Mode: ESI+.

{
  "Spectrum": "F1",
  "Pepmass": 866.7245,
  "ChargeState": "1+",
  "peakList": [[95.0858, 10, "C7H11+"], [104.0387, 8], [121.1016, 15, "C9H13+"], [222.0525, 9], [236.9847, 10], [322.8910, 11], [521.4559, 100, "C33H61O4+"], [577.5159, 19, "C37H69O4+"], [595.4785, 19, "C35H65NO6+•"], [621.4763, 17, "C40H63NO4+•"]]
}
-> C55H96NO6+; most likely C55H92O6 as [M+NH4]+. No structure assigned. Class: Glycerolipids. Elutes at 788 s. Energy setting: 22.5.

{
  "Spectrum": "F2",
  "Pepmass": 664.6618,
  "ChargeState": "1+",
  "peakList": [[252.2682, 10, "C17H34N+"], [264.2683, 100, "C18H34N+"], [278.2844, 21, "C19H36N+"], [282.2794, 16, "C18H36NO+"], [292.2989, 16, "C20H38N+"], [310.3107, 3], [628.6354, 9, "C43H82NO+ loss of 2 H2O"], [646.6480, 22, "C43H84NO2+ loss of H2O"]]
}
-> Lipid: Cer 18:1;O2/25:0 (C43H85NO3, [M+H]+). Elutes at 749 s. Energy setting: 22.5.

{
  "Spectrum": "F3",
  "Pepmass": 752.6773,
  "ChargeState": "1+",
  "peakList": [[60.0099, 9], [74.9321, 9], [88.1121, 45], [125.9537, 9], [149.1440, 13], [181.8328, 9], [230.1962, 13], [313.1089, 12], [453.3932, 23, "C28H53O4+"], [479.4101, 11, "C30H55O4+"], [481.4230, 100, "C30H57O4+"], [493.4240, 23, "C31H57O4+"], [507.4380, 76, "C32H59O4+"], [509.4566, 19, "C32H61O4+"], [521.4550, 67, "C33H61O4+"], [535.4752, 24, "C34H63O4+"], [609.3870, 11]]
}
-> The ion is C46H90NO6+. Class: Glycerolipids. Elutes at 777 s. Energy setting: 22.5.

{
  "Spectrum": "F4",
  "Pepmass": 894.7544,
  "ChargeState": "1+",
  "peakList": [[69.0270, 15], [118.1223, 24], [121.1019, 16, "C9H13+"], [135.1173, 16, "C10H15+"], [547.4688, 71, "C35H63O4+"], [577.5203, 31, "C37H69O4+"], [623.5028, 100, "C41H67O4+"], [799.3989, 21]]
}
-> The ion is C57H100NO6+. Class: Glycerolipids. Elutes at 798 s. Energy setting: 22.5.

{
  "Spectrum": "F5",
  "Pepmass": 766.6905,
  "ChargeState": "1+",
  "peakList": [[67.0545, 6, "C5H7+"], [95.0856, 8, "C7H11+"], [102.1279, 7, "C6H16N+"], [109.1010, 9, "C8H13+"], [191.1804, 8, "C14H23+"], [203.8967, 6], [493.4249, 95, "C31H57O4+"], [495.4410, 26, "C31H59O4+"], [521.4559, 61, "C33H61O4+"], [523.4728, 100, "C33H63O4+"], [551.5042, 14, "C35H67O4+"], [700.9606, 7]]
}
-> Lipid: TG 44:1 (C47H88O6, [M+NH4]+). Elutes at 812 s. Energy setting: 22.5.

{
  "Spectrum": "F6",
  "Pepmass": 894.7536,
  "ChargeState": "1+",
  "peakList": [[67.0545, 13, "C5H7+"], [81.0699, 29, "C6H9+"], [95.0856, 37, "C7H11+"], [109.1016, 24, "C8H13+"], [121.1014, 27, "C9H13+"], [133.1012, 13, "C10H13+"], [135.1170, 19, "C10H15+"], [201.1635, 23, "C15H21+"], [311.2577, 28, "C19H35O3+"], [339.2906, 13, "C21H39O3+"], [521.4545, 36, "C33H61O4+"], [547.4693, 27, "C35H63O4+"], [573.4883, 31, "C37H65O4+"], [575.5007, 100, "C37H67O4+"], [577.5149, 28], [595.4729, 25, "C39H63O4+"], [597.4857, 12, "C39H65O4+"], [623.4987, 51]]
}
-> triacylglycerol; TG 54:7; C57H96O6; [M+NH4]+. Elutes at 806 s. Energy setting: 22.5.

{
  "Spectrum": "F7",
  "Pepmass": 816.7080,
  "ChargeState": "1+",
  "peakList": [[81.0703, 8, "C6H9+"], [95.0861, 4], [121.1016, 4, "C9H13+"], [123.1167, 6, "C9H15+"], [149.1339, 5], [215.1803, 5, "C16H23+"], [233.1899, 29, "C16H25O+"], [237.2227, 4, "C16H29O+"], [278.8723, 4], [313.2751, 5, "C19H37O3+"], [493.5615, 4], [517.4239, 5, "C33H57O4+"], [543.4433, 7, "C35H59O4+"], [545.4564, 18, "C35H61O4+"], [547.4742, 14, "C35H63O4+"], [549.4885, 100, "C35H65O4+"], [577.5204, 4, "C37H69O4+"], [678.6768, 4, "C44H88NO3+"]]
}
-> C51H94NO6+; most likely C51H90O6 as [M+NH4]+. No structure assigned. Class: Glycerolipids. Elutes at 798 s. Energy setting: 22.5.

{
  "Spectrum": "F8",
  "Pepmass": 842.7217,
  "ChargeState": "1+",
  "peakList": [[71.0855, 12, "C5H11+"], [95.0856, 29, "C7H11+"], [97.1009, 17, "C7H13+"], [109.1015, 16, "C8H13+"], [177.1650, 14], [233.1900, 30, "C16H25O+"], [271.8772, 13], [495.4430, 17], [523.4727, 89, "C33H63O4+"], [545.4606, 14], [547.4694, 17, "C35H63O4+"], [569.4514, 22], [569.7143, 14], [571.4738, 24, "C37H63O4+"], [573.4875, 19, "C37H65O4+"], [575.5049, 100, "C37H67O4+"]]
}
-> Level 3: TG 50:5 | C53H92O6 | [M+NH4]+. Elutes at 803 s. Energy setting: 22.5.

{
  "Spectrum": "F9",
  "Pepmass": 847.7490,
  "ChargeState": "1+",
  "peakList": [[95.0851, 15, "C7H11+"], [115.0247, 12], [228.9477, 11], [270.8718, 12], [399.0625, 13], [467.8931, 13], [547.4673, 25, "C30H63N2O6+"], [548.4735, 59], [549.4759, 50, "C34H63NO4+•"], [550.4846, 48, "C34H64NO4+"], [574.4905, 49], [575.4969, 100, "C32H67N2O6+"], [576.4958, 62, "C36H66NO4+"], [577.5119, 17, "C32H69N2O6+"], [601.5120, 16, "C34H69N2O6+"]]
}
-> The ion is C52H99N2O6+. This ion alone may not settle the call. Elutes at 811 s. Energy setting: 22.5.

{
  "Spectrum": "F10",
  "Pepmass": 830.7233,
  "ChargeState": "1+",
  "peakList": [[63.0873, 20], [147.8824, 19], [181.8579, 22], [198.9392, 24], [390.1922, 22], [410.3907, 23, "C30H50+•"], [449.4126, 20, "C33H53+"], [496.9787, 24], [533.4547, 43, "C34H61O4+"], [545.4596, 20, "C35H61O4+"], [547.4715, 35, "C35H63O4+"], [559.4721, 100, "C36H63O4+"], [561.4870, 21, "C36H65O4+"], [573.4948, 26], [587.9979, 27], [667.6088, 22]]
}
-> The ion is C52H96NO6+. Class: Glycerolipids. Elutes at 798 s. Energy setting: 22.5.

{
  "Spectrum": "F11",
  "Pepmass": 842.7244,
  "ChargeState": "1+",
  "peakList": [[69.0699, 9, "C5H9+"], [81.0698, 20, "C6H9+"], [83.0859, 17, "C6H11+"], [85.0653, 10, "C5H9O+"], [95.0856, 18, "C7H11+"], [261.2209, 14, "C18H29O+"], [311.2576, 46, "C19H35O3+"], [336.8647, 14], [346.6584, 14], [447.0809, 14], [545.4553, 72, "C35H61O4+"], [547.4733, 83, "C35H63O4+"], [571.4712, 100, "C37H63O4+"], [573.4838, 25], [599.5028, 16, "C39H67O4+"], [620.9025, 14], [707.8784, 13]]
}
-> triacylglycerol; TG 50:5; C53H92O6; [M+NH4]+. Elutes at 788 s. Energy setting: 22.5.

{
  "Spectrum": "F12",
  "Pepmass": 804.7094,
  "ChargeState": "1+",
  "peakList": [[89.8783, 14], [126.9917, 16], [140.1485, 14], [154.9063, 15], [222.2252, 16], [505.4250, 23, "C32H57O4+"], [507.4417, 25, "C32H59O4+"], [519.4396, 28, "C33H59O4+"], [533.4554, 100, "C34H61O4+"], [547.4728, 21, "C35H63O4+"], [611.8427, 18], [643.8671, 16], [725.9875, 16]]
}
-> Level 3: TG 47:3 | C50H90O6 | [M+NH4]+. Only the total of carbons and double bonds is known. Elutes at 793 s. Energy setting: 22.5.

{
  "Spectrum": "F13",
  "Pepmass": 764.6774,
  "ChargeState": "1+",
  "peakList": [[81.0699, 5, "C6H9+"], [88.1122, 11], [95.0855, 10, "C7H11+"], [102.1275, 86], [285.2447, 6], [351.1936, 7], [459.4322, 7], [465.3969, 20], [467.4068, 7, "C29H55O4+"], [491.4089, 34, "C31H55O4+"], [493.4257, 60, "C31H57O4+"], [495.4404, 25, "C31H59O4+"], [519.4394, 34, "C33H59O4+"], [521.4567, 100, "C33H61O4+"], [547.4700, 11, "C35H63O4+"], [549.4877, 49, "C35H65O4+"], [624.1774, 7], [640.6869, 6]]
}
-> The ion is C47H90NO6+. Class: Glycerolipids. Elutes at 781 s. Energy setting: 22.5.

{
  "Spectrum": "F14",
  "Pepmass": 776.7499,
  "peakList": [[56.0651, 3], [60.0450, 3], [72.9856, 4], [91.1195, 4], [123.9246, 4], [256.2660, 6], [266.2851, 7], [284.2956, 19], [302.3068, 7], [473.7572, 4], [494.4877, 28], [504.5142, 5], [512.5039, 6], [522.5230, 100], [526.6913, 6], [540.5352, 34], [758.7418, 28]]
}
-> Not annotated. Elutes at 783 s. Energy setting: 22.5.

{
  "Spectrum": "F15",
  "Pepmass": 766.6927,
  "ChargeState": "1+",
  "peakList": [[57.9396, 4], [95.0856, 6, "C7H11+"], [109.1010, 5, "C8H13+"], [123.1167, 3], [211.2060, 6, "C14H27O+"], [265.2526, 5, "C18H33O+"], [467.4091, 77, "C29H55O4+"], [493.4247, 16, "C31H57O4+"], [495.4421, 29, "C31H59O4+"], [521.4564, 100, "C33H61O4+"], [549.4877, 69, "C35H65O4+"]]
}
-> Lipid: TG 44:1 (C47H88O6, [M+NH4]+). Elutes at 795 s. Energy setting: 22.5.

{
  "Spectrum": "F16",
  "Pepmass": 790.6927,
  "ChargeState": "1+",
  "peakList": [[95.0862, 4], [97.1011, 5, "C7H13+"], [306.2530, 4], [311.2639, 5], [398.8296, 9], [519.4413, 100, "C33H59O4+"], [547.4704, 62, "C35H63O4+"], [707.6908, 6, "C46H91O4+ loss of C3HNO2"], [750.1900, 5]]
}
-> triacylglycerol; TG 46:3; C49H88O6; [M+NH4]+. Elutes at 767 s. Energy setting: 22.5.

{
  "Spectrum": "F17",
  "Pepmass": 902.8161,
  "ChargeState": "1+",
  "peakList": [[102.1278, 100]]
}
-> The ion is C57H108NO6+. Elutes at 801 s. Energy setting: 22.5.

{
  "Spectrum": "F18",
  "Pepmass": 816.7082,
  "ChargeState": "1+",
  "peakList": [[78.8890, 4], [95.0853, 9, "C7H11+"], [121.1012, 7, "C9H13+"], [135.1166, 5, "C10H15+"], [300.7060, 5], [311.2558, 6], [517.4382, 7], [519.4402, 100, "C33H59O4+"], [521.4526, 8], [545.4573, 100, "C35H61O4+"], [547.4729, 10, "C35H63O4+"], [573.4869, 72, "C37H65O4+"]]
}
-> [M+NH4]+ of TG 48:4, C51H90O6 (rule-based lipid annotation). Elutes at 775 s. Energy setting: 22.5.

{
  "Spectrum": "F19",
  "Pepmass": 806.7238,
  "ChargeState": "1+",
  "peakList": [[81.0698, 9, "C6H9+"], [83.0856, 3], [95.0855, 9, "C7H11+"], [123.1165, 3], [237.2218, 7, "C16H29O+"], [507.4406, 53, "C32H59O4+"], [519.4412, 4], [535.4719, 100, "C34H63O4+"], [547.4698, 34, "C35H63O4+"], [561.4863, 3], [563.5049, 16, "C36H67O4+"], [575.5042, 38, "C37H67O4+"]]
}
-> [M+NH4]+ of TG 47:2, C50H92O6 (rule-based lipid annotation). Elutes at 810 s. Energy setting: 22.5.

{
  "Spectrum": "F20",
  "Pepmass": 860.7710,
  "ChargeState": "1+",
  "peakList": [[60.0812, 100], [80.0869, 5], [88.1122, 7], [102.0016, 5], [194.8698, 6], [238.8935, 6], [245.1543, 6, "C16H21O2+"], [480.8533, 7]]
}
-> The ion is C54H102NO6+. Elutes at 803 s. Energy setting: 22.5.

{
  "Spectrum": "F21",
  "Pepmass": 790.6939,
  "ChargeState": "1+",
  "peakList": [[57.0656, 13], [83.0811, 17], [95.0856, 21, "C7H11+"], [126.0972, 17], [218.8275, 18], [495.4375, 30], [519.4360, 40], [521.4554, 100, "C33H61O4+"], [547.4781, 23], [549.4846, 80, "C35H65O4+"]]
}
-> The ion is C49H92NO6+. Class: Glycerolipids. Elutes at 792 s. Energy setting: 22.5.

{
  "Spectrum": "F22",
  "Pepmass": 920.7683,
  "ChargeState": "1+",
  "peakList": [[75.0625, 13], [81.0700, 21, "C6H9+"], [88.1121, 15], [96.9163, 13], [97.1003, 16, "C7H13+"], [98.0542, 15], [116.9709, 12], [121.1002, 23, "C9H13+"], [135.1166, 20, "C10H15+"], [158.1387, 15], [171.1171, 14, "C13H15+"], [311.2584, 26, "C19H35O3+"], [362.6600, 14], [506.2416, 14], [547.4697, 100, "C35H63O4+"], [573.4862, 32, "C37H65O4+"], [592.4674, 16, "C36H64O6+•"], [649.5201, 81, "C43H69O4+"]]
}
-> The ion is C59H102NO6+. Class: Glycerolipids. Elutes at 802 s. Energy setting: 22.5.

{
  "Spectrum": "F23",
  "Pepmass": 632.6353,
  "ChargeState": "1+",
  "peakList": [[163.1704, 4], [252.2707, 6], [264.2686, 100, "C18H34N+"], [278.2833, 34, "C19H36N+"], [282.2789, 7, "C18H36NO+"], [341.1282, 4], [436.7894, 5], [608.7125, 4], [632.6363, 23, "C42H82NO2+ (precursor)"]]
}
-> The ion is C42H82NO2+. Class: Sphingolipids. Elutes at 723 s. Energy setting: 22.5.

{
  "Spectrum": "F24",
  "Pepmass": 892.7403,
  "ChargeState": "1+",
  "peakList": [[67.0546, 7, "C5H7+"], [77.9308, 6], [81.0699, 9, "C6H9+"], [95.0859, 7, "C7H11+"], [131.0848, 6, "C10H11+"], [135.1173, 10, "C10H15+"], [211.1492, 7, "C16H19+"], [293.2274, 7, "C22H29+"], [332.2124, 6], [362.4328, 7], [547.4730, 100, "C35H63O4+"], [567.8890, 7], [577.5192, 10, "C37H69O4+"], [595.4675, 8], [621.4884, 34, "C41H65O4+"], [647.5005, 11, "C43H67O4+"], [825.1036, 8]]
}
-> [M+NH4]+ of TG 54:8, C57H94O6 (rule-based lipid annotation). Sum composition; the individual chains are not resolved. Elutes at 790 s. Energy setting: 22.5.

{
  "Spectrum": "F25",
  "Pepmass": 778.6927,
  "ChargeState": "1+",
  "peakList": [[88.1119, 11], [101.0999, 7], [102.0284, 7], [116.1436, 31], [128.0286, 8], [229.8878, 8], [404.7452, 8], [413.7873, 9], [460.0576, 11], [479.4095, 42, "C30H55O4+"], [493.4214, 32], [507.4392, 100, "C32H59O4+"], [535.4700, 17, "C34H63O4+"], [547.4696, 37, "C35H63O4+"], [559.0925, 9], [561.4857, 13, "C36H65O4+"]]
}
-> The ion is C48H92NO6+. Class: Glycerolipids. Elutes at 781 s. Energy setting: 22.5.

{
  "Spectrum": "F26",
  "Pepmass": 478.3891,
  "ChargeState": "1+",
  "peakList": [[88.1121, 100, "C5H14N+"]]
}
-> The ion is C29H52NO4+. Elutes at 806 s. Energy setting: 22.5.

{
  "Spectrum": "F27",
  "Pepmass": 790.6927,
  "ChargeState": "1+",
  "peakList": [[81.0699, 13, "C6H9+"], [95.0857, 24, "C7H11+"], [97.1011, 10, "C7H13+"], [109.1011, 9, "C8H13+"], [121.1017, 9, "C9H13+"], [235.2058, 8, "C16H27O+"], [237.2219, 10, "C16H29O+"], [285.2423, 11, "C17H33O3+"], [491.4110, 12, "C31H55O4+"], [493.4257, 39, "C31H57O4+"], [495.4425, 9, "C31H59O4+"], [517.4236, 22, "C33H57O4+"], [519.4401, 100, "C33H59O4+"], [521.4573, 64, "C33H61O4+"], [545.4555, 38, "C35H61O4+"], [547.4725, 73, "C35H63O4+"], [573.4890, 9, "C37H65O4+"], [575.5009, 32, "C37H67O4+"]]
}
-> Level 3: TG 46:3 | C49H88O6 | [M+NH4]+. Elutes at 783 s. Energy setting: 22.5.

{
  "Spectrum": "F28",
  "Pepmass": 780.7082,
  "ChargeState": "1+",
  "peakList": [[95.0854, 15, "C7H11+"], [123.1168, 12, "C9H15+"], [283.3557, 11], [300.7243, 11], [471.3678, 10, "C27H51O6+"], [481.4266, 79, "C30H57O4+"], [487.4774, 12, "C33H61NO+•"], [493.4274, 33, "C31H57O4+"], [507.4406, 18, "C32H59O4+"], [509.4561, 100, "C32H61O4+"], [521.4570, 71, "C33H61O4+"], [535.4742, 93, "C34H63O4+"], [549.4861, 46, "C35H65O4+"], [563.5040, 58, "C36H67O4+"], [597.0767, 11]]
}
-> [M+NH4]+ of TG 45:1, C48H90O6 (rule-based lipid annotation). Elutes at 806 s. Energy setting: 22.5.

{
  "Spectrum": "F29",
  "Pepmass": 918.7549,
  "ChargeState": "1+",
  "peakList": [[74.9472, 8], [81.0698, 12, "C6H9+"], [88.1116, 9, "C5H14N+"], [95.0852, 13, "C7H11+"], [102.1280, 9, "C6H16N+"], [423.6655, 9], [573.4890, 100, "C37H65O4+"], [621.4869, 14, "C41H65O4+"], [647.5019, 15, "C43H67O4+"], [914.3573, 9]]
}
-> Lipid: TG 56:9 (C59H96O6, [M+NH4]+). Elutes at 789 s. Energy setting: 22.5.

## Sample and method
Source: Homo sapiens
Instrument: Thermo Q Exactive Orbitrap
Study design: Monophasic lipid extraction was characterised in HepG2 cancer cells. Cells were treated with a desaturase inhibitor for 24 h and compared with untreated controls to see changes in lipid families.
Strain: HepG2
Time: 24 h
Method: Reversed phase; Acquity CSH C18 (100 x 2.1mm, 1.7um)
Material: HepG2 cells
Treatment: untreated control
Project: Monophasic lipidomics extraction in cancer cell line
